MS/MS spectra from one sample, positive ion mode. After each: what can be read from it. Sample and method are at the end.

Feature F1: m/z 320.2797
> 60 %:
117.0547 [C5H9O3+]
25–60 %:
103.0390 [C4H7O3+]; 135.0653 [C5H11O4+ (loss of C12H27N)]
5–25 %:
123.1373; 303.2540 [C17H35O4+ (loss of NH3)]; 313.1237; 313.1555
≤ 5 %:
97.0651 [C6H9O+]; 165.8806; 233.8813
Call: C17H38NO4+; most likely C17H34O4 as [M+NH4]+. No structure assigned. Confidence 0.95. It comes off at 11.1 min.
Ranked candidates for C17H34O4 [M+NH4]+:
- 0.42 methyl 2-(2-dodecoxyethoxy)acetate, CCCCCCCCCCCCOCCOCC(=O)OC
- 0.58 none of these

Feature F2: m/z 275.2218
> 60 %:
117.0547 [C5H9O3+ (loss of C10H22O)]
25–60 %:
103.0391 [C4H7O3+ (loss of C11H24O)]
5–25 %:
85.1014 [C6H13+ (loss of C9H18O4)]; 135.0653 [C5H11O4+ (loss of C10H20)]
≤ 5 %:
75.0444
Call: C15H31O4+; most likely C15H30O4 as [M+H]+. No structure assigned. Confidence 0.99. It comes off at 10.8 min.

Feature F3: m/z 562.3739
> 60 %:
104.1071 [C5H14NO+]; 562.3733 [C32H52NO7+ precursor]
5–25 %:
81.0702 [C6H9+]; 93.0700 [C7H9+]; 95.0492 [C6H7O+]; 95.0856 [C7H11+]; 107.0855 [C8H11+]; 109.1013 [C8H13+]; 133.1014 [C10H13+]; 149.0965 [C10H13O+]
Call: The ion is C32H52NO7+. Confidence 1.00. It comes off at 9.7 min.

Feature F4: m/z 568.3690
> 60 %:
109.0286 [C6H5O2+]; 127.0391 [C6H7O3+]
25–60 %:
85.0286 [C4H5O2+]; 95.0857 [C7H11+]; 225.2216 [C15H29O+]; 411.2747
5–25 %:
81.0338 [C5H5O+]; 109.1014 [C8H13+]; 187.0603 [C8H11O5+]; 429.2852
Call: C27H54NO11+; most likely C27H50O11 as [M+NH4]+. No structure assigned. Likely class: Saccharolipids. Confidence 0.99. It comes off at 10.3 min.

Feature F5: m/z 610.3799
> 60 %:
127.0391 [C6H7O3+]
25–60 %:
109.0285 [C6H5O2+]
5–25 %:
81.0338 [C5H5O+]; 81.0701 [C6H9+]; 95.0856 [C7H11+]; 109.1013 [C8H13+]; 169.0497 [C8H9O4+]; 187.0603 [C8H11O5+]; 229.0710 [C10H13O6+]; 471.2957
Call: C29H56NO12+; most likely C29H52O12 as [M+NH4]+. No structure assigned. Likely class: Saccharolipids. Confidence 0.95. It comes off at 10.5 min.

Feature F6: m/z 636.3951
> 60 %:
127.0391 [C6H7O3+]
25–60 %:
109.0286 [C6H5O2+]; 169.0497 [C8H9O4+]; 187.0603 [C8H11O5+]
5–25 %:
85.0650 [C5H9O+]; 103.0391 [C4H7O3+]; 109.1013 [C8H13+]; 121.1013 [C9H13+]; 271.1178 [C13H19O6+]; 497.3112
Call: C31H58NO12+; most likely C31H54O12 as [M+NH4]+. No structure assigned. Confidence 0.93. It comes off at 10.5 min.

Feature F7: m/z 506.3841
> 60 %:
439.3214 [C29H43O3+ (loss of CH9NO2)]; 457.3319 [C29H45O4+ (loss of CH7NO)]
25–60 %:
81.0701 [C6H9+]; 123.1169 [C9H15+]; 159.0807 [C11H11O+]; 177.0912 [C11H13O2+]; 217.1227 [C14H17O2+]; 297.1852; 315.1957; 421.3112 [C29H41O2+ (loss of CH11NO3)]
Call: C30H52NO5+; most likely C30H48O5 as [M+NH4]+. No structure assigned. Confidence 0.95. It comes off at 10.5 min.

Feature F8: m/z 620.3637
> 60 %:
127.0391 [C6H7O3+]
25–60 %:
109.0287 [C6H5O2+]; 169.0493 [C8H9O4+]; 187.0603 [C8H11O5+]; 528.3148
5–25 %:
81.0701 [C6H9+]; 95.0856 [C7H11+]; 107.0856 [C8H11+]; 119.0857 [C9H11+]; 133.1013 [C10H13+]
Call: C30H54NO12+; most likely C30H50O12 as [M+NH4]+. No structure assigned. Confidence 0.93. It comes off at 10.1 min.

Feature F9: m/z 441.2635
> 60 %:
218.1305 [C14H18O2+•]
25–60 %:
181.1226 [C11H17O2+]; 324.3265
5–25 %:
81.0702 [C6H9+]; 95.0857 [C7H11+]; 99.0443 [C5H7O2+]; 107.0857 [C8H11+]; 121.1014 [C9H13+]; 217.1225 [C14H17O2+]; 441.2625 [C27H37O5+ precursor]
Call: The ion is C27H37O5+. Confidence 0.91. It comes off at 10.4 min.

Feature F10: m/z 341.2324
> 60 %:
193.1225 [C12H17O2+ (loss of C7H16O3)]; 253.1435 [C14H21O4+ (loss of C5H12O)]; 281.2115 [C17H29O3+ (loss of C2H4O2)]
25–60 %:
115.0391 [C5H7O3+]; 137.0598 [C8H9O2+]; 165.0548 [C9H9O3+ (loss of C10H24O2)]; 221.1174; 249.1852 [C16H25O2+ (loss of C3H8O3)]; 309.2072 [C18H29O4+ (loss of CH4O)]
5–25 %:
179.1068 [C11H15O2+ (loss of C8H18O3)]
Call: The ion is C19H33O5+. Confidence 0.98. It comes off at 10.5 min.

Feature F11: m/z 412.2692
> 60 %:
265.1801 [C16H25O3+ (loss of C6H13NO3)]
25–60 %:
127.0754 [C7H11O2+]; 131.0856 [C10H11+]; 133.1014 [C10H13+]; 145.1013 [C11H13+]; 157.1014 [C12H13+]; 159.1171 [C12H15+]; 161.0964 [C11H13O+]; 183.1169 [C14H15+]; 201.1275 [C14H17O+]
Call: The ion is C22H38NO6+. Confidence 1.00. It comes off at 10.3 min.

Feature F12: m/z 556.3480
> 60 %:
93.0700 [C7H9+]; 145.0860 [C7H13O3+]
25–60 %:
81.0701 [C6H9+]; 107.0856 [C8H11+]; 119.0857 [C9H11+]; 131.0856 [C10H11+]; 133.1013 [C10H13+]; 201.1639 [C15H21+]; 267.2108 [C20H27+]; 285.2213 [C20H29O+]
Call: C29H50NO9+; most likely C29H46O9 as [M+NH4]+. No structure assigned. Confidence 0.90. It comes off at 9.9 min.

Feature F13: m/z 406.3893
> 60 %:
85.1014 [C6H13+]
5–25 %:
83.0857 [C6H11+]; 97.1015 [C7H13+]; 99.1169 [C7H15+]; 113.1326 [C8H17+]; 117.0911 [C6H13O2+]; 179.1278 [C8H19O4+]; 211.2421 [C15H31+ (loss of C8H21NO4)]; 269.2834; 389.3628 [C23H49O4+ (loss of NH3)]
Call: C23H52NO4+; most likely C23H48O4 as [M+NH4]+. No structure assigned. Confidence 0.97. It comes off at 12.1 min.

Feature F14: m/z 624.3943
> 60 %:
127.0391 [C6H7O3+]
25–60 %:
109.0286 [C6H5O2+]; 169.0497 [C8H9O4+]; 187.0603 [C8H11O5+]; 257.1022 [C12H17O6+]
5–25 %:
81.0337 [C5H5O+]; 95.0857 [C7H11+]; 103.0391 [C4H7O3+]; 211.2056 [C14H27O+]; 485.3116
Call: C30H58NO12+; most likely C30H54O12 as [M+NH4]+. No structure assigned. Likely class: Saccharolipids. Confidence 0.98. It comes off at 10.6 min.

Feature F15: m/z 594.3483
> 60 %:
109.0286 [C6H5O2+]; 229.0710 [C10H13O6+]
25–60 %:
81.0338 [C5H5O+]; 121.1013 [C9H13+]; 127.0391 [C6H7O3+]; 191.1796 [C14H23+]
5–25 %:
97.0285 [C5H5O2+]; 109.1013 [C8H13+]; 135.1169 [C10H15+]; 209.1902 [C14H25O+]
Call: C28H52NO12+; most likely C28H48O12 as [M+NH4]+. No structure assigned. Confidence 0.99. It comes off at 10.2 min.

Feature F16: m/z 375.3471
> 60 %:
85.1014 [C6H13+]
5–25 %:
83.0857 [C6H11+]; 97.1013 [C7H13+]; 111.1169 [C8H15+]; 125.1325 [C9H17+]; 263.1653; 313.0287; 313.0698; 313.1068; 319.2264
Call: The ion is C22H47O4+. Confidence 0.94. It comes off at 11.7 min.

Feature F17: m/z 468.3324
> 60 %:
143.0705 [C7H11O3+]; 433.2961 [C26H41O5+ (loss of H2O + NH3)]
5–25 %:
83.0494 [C5H7O+]; 89.0597; 93.0702 [C7H9+]; 95.0857 [C7H11+]; 125.0599 [C7H9O2+]; 133.0858; 135.1168 [C10H15+]; 175.1480 [C13H19+]
Call: C26H46NO6+; most likely C26H42O6 as [M+NH4]+. No structure assigned. Confidence 0.96. It comes off at 10.9 min.

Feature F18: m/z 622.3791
> 60 %:
109.0286 [C6H5O2+]; 127.0391 [C6H7O3+]; 229.0709 [C10H13O6+]
25–60 %:
81.0337 [C5H5O+]; 237.2216 [C16H29O+]
5–25 %:
81.0701 [C6H9+]; 83.0857 [C6H11+]; 121.1013 [C9H13+]; 135.1169 [C10H15+]; 423.2747
Call: C30H56NO12+; most likely C30H52O12 as [M+NH4]+. No structure assigned. Likely class: Saccharolipids. Confidence 0.99. It comes off at 10.5 min.

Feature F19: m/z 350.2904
> 60 %:
117.0547 [C5H9O3+]
25–60 %:
89.0598; 151.0967 [C6H15O4+ (loss of C12H25NO)]
5–25 %:
85.1013 [C6H13+]; 103.0752 [C5H11O2+]; 107.0704 [C4H11O3+]; 133.0862; 179.0915 [C7H15O5+ (loss of C11H25N)]; 262.1883; 318.2147
Call: C18H40NO5+; most likely C18H36O5 as [M+NH4]+. No structure assigned. Likely class: Carboxylic acids and derivatives. Confidence 0.96. It comes off at 10.9 min.
Ranked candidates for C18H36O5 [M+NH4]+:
- 0.08 CCCCCCCCCCCOCCOCCOCC(=O)OC (in silico)
- 0.04 CCCCCCCCCCCOCCOCCOCCOC=O (in silico)
- 0.88 none of these

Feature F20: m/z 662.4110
> 60 %:
443.2646 [C23H39O8+]
25–60 %:
97.1014 [C7H13+]; 125.0963 [C8H13O+]; 203.1280 [C10H19O4+]
5–25 %:
107.0857 [C8H11+]; 117.0549 [C5H9O3+]; 135.0806 [C9H11O+]; 153.0913 [C9H13O2+]; 291.1588 [C17H23O4+]; 613.3597 [C32H53O11+ (loss of CH7NO)]
Call: C33H60NO12+; most likely C33H56O12 as [M+NH4]+. No structure assigned. Confidence 1.00. It comes off at 10.8 min.
Ranked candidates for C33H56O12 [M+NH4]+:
- 0.17 COC(=O)CCCCCCCC(=O)OCC(COC(=O)CCCCCCCC(=O)OC)OC(=O)CCCCCCCC(=O)OC (in silico)
- 0.83 none of these

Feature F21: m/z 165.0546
> 60 %:
165.0549 [C9H9O3+ precursor]
5–25 %:
95.0492 [C6H7O+ (loss of C3H2O2)]; 109.0649 [C7H9O+ (loss of C2O2)]; 123.0442 [C7H7O2+ (loss of C2H2O)]; 137.0597 [C8H9O2+ (loss of CO)]
≤ 5 %:
91.0542 [C7H7+ (loss of C2H2O3)]; 107.0857; 119.0857; 137.0966; 147.1171
Call: The ion is C9H9O3+. Confidence 1.00. It comes off at 10.3 min.

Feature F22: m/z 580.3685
> 60 %:
109.0286 [C6H5O2+]; 121.1013 [C9H13+]; 127.0391 [C6H7O3+]; 191.1796 [C14H23+]; 215.0917 [C10H15O5+]
25–60 %:
81.0337 [C5H5O+]; 95.0856 [C7H11+]; 109.1013 [C8H13+]; 135.1169 [C10H15+]; 209.1902 [C14H25O+]
Call: C28H54NO11+; most likely C28H50O11 as [M+NH4]+. No structure assigned. Confidence 0.97. It comes off at 10.0 min.

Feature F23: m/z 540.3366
> 60 %:
104.1071; 127.0391 [C6H7O3+]
25–60 %:
109.0285 [C6H5O2+]; 383.2432
5–25 %:
81.0337 [C5H5O+]; 85.0286 [C4H5O2+]; 95.0856 [C7H11+]; 184.0735 [C9H12O4+•]; 197.1901 [C13H25O+]; 401.2538
Call: The ion is C25H50NO11+. Confidence 0.97. It comes off at 9.7 min.

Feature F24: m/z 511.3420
> 60 %:
115.0390 [C5H7O3+]; 427.2846 [C27H39O4+ (loss of C5H8O)]
25–60 %:
341.2478 [C23H33O2+ (loss of C9H14O3)]; 455.2797 [C28H39O5+ (loss of C4H8)]
5–25 %:
87.0442 [C4H7O2+]; 283.1329 [C18H19O3+]; 285.1846 [C19H25O2+]; 395.2576 [C26H35O3+ (loss of C6H12O2)]; 423.2530 [C27H35O4+ (loss of C5H12O)]; 483.3477 [C31H47O4+ (loss of CO)]
Call: The ion is C32H47O5+. Likely class: Benzene and substituted derivatives. Confidence 0.93. It comes off at 11.6 min.

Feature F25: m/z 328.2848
> 60 %:
172.1333 [C9H18NO2+ (loss of C10H20O)]; 279.2320 [C18H31O2+ (loss of CH7NO)]; 296.2586 [C18H34NO2+ (loss of CH4O)]
25–60 %:
81.0701 [C6H9+]; 95.0856 [C7H11+]; 123.0805 [C8H11O+]; 141.1275 [C9H17O+ (loss of C10H21NO2)]
5–25 %:
121.1013 [C9H13+]; 123.1169 [C9H15+]; 261.2214 [C18H29O+ (loss of CH9NO2)]
Call: The ion is C19H38NO3+. Confidence 1.00. It comes off at 10.0 min.

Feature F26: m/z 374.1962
> 60 %:
82.0653 [C5H8N+]; 145.1013 [C11H13+]
25–60 %:
93.0700 [C7H9+]; 107.0856 [C8H11+]; 163.1119 [C11H15O+]; 182.0814 [C9H12NO3+ (loss of C12H16O2)]; 212.0918 [C10H14NO4+ (loss of C11H14O)]; 374.1965 [C21H28NO5+ precursor]
5–25 %:
105.0700 [C8H9+]; 274.1802 [C17H24NO2+ (loss of C4H4O3)]
Call: The ion is C21H28NO5+. Confidence 0.99. It comes off at 9.7 min.

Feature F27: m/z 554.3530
> 60 %:
109.0286 [C6H5O2+]; 127.0391 [C6H7O3+]
25–60 %:
95.0857 [C7H11+]; 397.2590
5–25 %:
81.0338 [C5H5O+]; 85.0286 [C4H5O2+]; 109.1014 [C8H13+]; 187.0603 [C8H11O5+]; 211.2059 [C14H27O+]; 415.2695
Call: C26H52NO11+; most likely C26H48O11 as [M+NH4]+. No structure assigned. Likely class: Saccharolipids. Confidence 0.99. It comes off at 10.0 min.

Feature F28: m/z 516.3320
> 60 %:
481.2953 [C30H41O5+ (loss of H2O + NH3)]
25–60 %:
293.1386 [C16H21O5+]; 351.1958
5–25 %:
163.0392 [C9H7O3+]; 205.0497 [C11H9O4+]; 237.0760 [C12H13O5+]; 393.2062; 425.2325
≤ 5 %:
281.0810 [C17H13O4+]; 365.2116
Call: C30H46NO6+; most likely C30H42O6 as [M+NH4]+. No structure assigned. Confidence 0.95. It comes off at 10.5 min.

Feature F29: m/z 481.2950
> 60 %:
481.2974 [C30H41O5+ precursor]
25–60 %:
351.1962 [C23H27O3+ (loss of C7H14O2)]
5–25 %:
81.0701 [C6H9+]; 93.0700 [C7H9+]; 95.0858 [C7H11+]; 107.0856 [C8H11+]; 119.0858 [C9H11+]; 133.1013 [C10H13+]; 393.2057 [C25H29O4+ (loss of C5H12O)]; 425.2350
Call: The ion is C30H41O5+. Confidence 0.98. It comes off at 10.6 min.

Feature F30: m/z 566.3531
> 60 %:
109.0285 [C6H5O2+]; 121.1012 [C9H13+]; 127.0390 [C6H7O3+]; 191.1795 [C14H23+]; 201.0758 [C9H13O5+]
25–60 %:
85.0286 [C4H5O2+]; 95.0856 [C7H11+]; 109.1013 [C8H13+]; 135.1169 [C10H15+]; 209.1901 [C14H25O+]
Call: C27H52NO11+; most likely C27H48O11 as [M+NH4]+. No structure assigned. Confidence 0.97. It comes off at 9.9 min.

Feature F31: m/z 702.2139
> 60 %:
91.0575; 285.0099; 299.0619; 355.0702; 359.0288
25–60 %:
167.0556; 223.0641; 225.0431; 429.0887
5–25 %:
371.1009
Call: No confident match or formula. It comes off at 11.9 min.

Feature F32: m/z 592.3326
> 60 %:
127.0391 [C6H7O3+]
25–60 %:
81.0702 [C6H9+]; 109.0285 [C6H5O2+]; 189.1639 [C14H21+]; 229.0706 [C10H13O6+]
5–25 %:
95.0856 [C7H11+]; 119.0856 [C9H11+]; 123.1170 [C9H15+]; 133.1013 [C10H13+]; 187.0604 [C8H11O5+]
Call: C28H50NO12+; most likely C28H46O12 as [M+NH4]+. No structure assigned. Confidence 0.98. It comes off at 9.8 min.

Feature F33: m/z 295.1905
> 60 %:
263.1644 [C16H23O3+ (loss of CH4O)]
25–60 %:
175.1120 [C12H15O+ (loss of C5H12O3)]; 295.1931 [C17H27O4+ precursor]
5–25 %:
119.0856 [C9H11+ (loss of C8H16O4)]; 121.1013 [C9H13+ (loss of C8H14O4)]; 133.1013 [C10H13+ (loss of C7H14O4)]; 193.1224 [C12H17O2+ (loss of C5H10O2)]; 217.1588 [C15H21O+ (loss of C2H6O3)]; 235.1696 [C15H23O2+ (loss of C2H4O2)]; 245.1538 [C16H21O2+ (loss of CH6O2)]
Call: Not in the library, but it fragments like Methyl jasmonate (CCC=CCC1C(=O)CCC1CC(=O)OC) offset by +70.0419 = +C4H6O. So [M+H]+ of C17H26O4. Treat the relationship as a lead only. It comes off at 9.8 min.

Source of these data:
Source given for the study: Ocean Environmental Samples
Acquired on: Q Exactive
Study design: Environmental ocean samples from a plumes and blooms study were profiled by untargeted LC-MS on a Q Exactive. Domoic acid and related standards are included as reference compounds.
Method: Q Exactive LC-MS
Dataset: 220420 PlumesBlooms EnvMetabOrbi
Keywords: Ocean
